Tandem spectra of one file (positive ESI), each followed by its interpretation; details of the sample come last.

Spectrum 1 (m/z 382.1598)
- small [≤ 25 %]: 56.0497 [C3H6N+]; 60.0446 [C2H6NO+]; 72.0807 [C4H10N+]; 84.0443 [C4H6NO+]; 86.0963 [C5H12N+]; 88.0391 [C3H6NO2+]; 102.0548 [C4H8NO2+]; 110.0711 [C5H8N3+]; 126.0548 [C6H8NO2+]; 129.0655 [C5H9N2O2+]; 130.0649 [C9H8N+]; 166.0861 [C9H12NO2+]; 171.0762 [C7H11N2O3+]; 173.1283 [C8H17N2O2+]; 206.0444 [C10H8NO4+ (loss of C7H16N2O3)]
- large [> 25 %]: 70.0651 [C4H8N+]; 74.0599 [C3H8NO+]; 120.0806 [C8H10N+]; 136.0756 [C8H10NO+]; 189.0868 [C7H13N2O4+ (loss of C10H11NO3)]; 217.0813 [C8H13N2O5+ (loss of C9H11NO2)]; 235.1075 [C12H15N2O3+ (loss of C5H9NO4)]
Which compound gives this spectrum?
Likely formula C17H23N3O7 ([M+H]+, ion C17H24N3O7+). (p = 1.00). Retention time: 123 s.
Ranked candidates for C17H23N3O7 [M+H]+: 25% Thr-Asp-Phe, CC(O)C(N)C(=O)NC(CC(=O)O)C(=O)NC(Cc1ccccc1)C(=O)O; 75% something else

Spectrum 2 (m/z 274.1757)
- small [≤ 25 %]: 55.0544 [C4H7+]; 70.0651 [C4H8N+]; 84.0443 [C4H6NO+ (loss of C8H18N2O3)]; 86.0962 [C5H12N+ (loss of C7H12N2O4)]; 118.0860 [C5H12NO2+ (loss of C7H12N2O2)]; 144.0652 [C6H10NO3+ (loss of C6H14N2O)]; 157.0969 [C7H13N2O2+ (loss of C5H11NO2)]; 157.1331 [C8H17N2O+ (loss of C4H7NO3)]; 161.0917 [C6H13N2O3+ (loss of C6H11NO)]; 175.1073 [C7H15N2O3+ (loss of C5H9NO)]; 274.1756 [C12H24N3O4+ (precursor)]
- large [> 25 %]: 72.0807 [C4H10N+]; 129.1020 [C6H13N2O+ (loss of C6H11NO3)]
What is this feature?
Likely formula C12H23N3O4 ([M+H]+, ion C12H24N3O4+). (p = 0.98). Retention time: 123 s.
Ranked candidates for C12H23N3O4 [M+H]+: 39% Val-Gly-Val, CC(C)C(N)C(=O)NCC(=O)NC(C(=O)O)C(C)C; 4% Gly-Val-Val, CC(C)C(NC(=O)C(NC(=O)CN)C(C)C)C(=O)O; 57% something else

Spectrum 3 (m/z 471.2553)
- small [≤ 25 %]: 84.0443 [C4H6NO+]; 84.0807 [C5H10N+]; 86.0963 [C5H12N+]; 101.0708 [C4H9N2O+]; 110.0711 [C5H8N3+]; 127.0865 [C6H11N2O+]; 129.0656 [C5H9N2O2+]; 129.1020 [C6H13N2O+]; 143.1177 [C7H15N2O+]; 147.0761 [C5H11N2O3+]; 183.1126 [C9H15N2O2+]; 186.0871 [C7H12N3O3+]; 187.1075 [C8H15N2O3+]; 215.1387 [C10H19N2O3+]; 257.1237 [C10H17N4O4+]; 285.1554 [C12H21N4O4+ (loss of C8H14N2O3)]; 328.1973 [C14H26N5O4+ (loss of C6H9NO3)]
- large [> 25 %]: 70.0651 [C4H8N+]; 72.0807 [C4H10N+]; 116.0704 [C5H10NO2+]; 244.1289 [C10H18N3O4+]; 356.1920 [C15H26N5O5+ (loss of C5H9NO2)]
Annotation?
Likely formula C20H34N6O7 ([M+H]+, ion C20H35N6O7+). (p = 0.95). Retention time: 123 s.

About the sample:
Species: Mus musculus
MS platform: Q Exactive
Material: small intestine contents
Time: 12 days post infection
Method: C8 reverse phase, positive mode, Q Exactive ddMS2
Treatment: uninfected control
Study: Mice GIMap Small-Intestine Positive
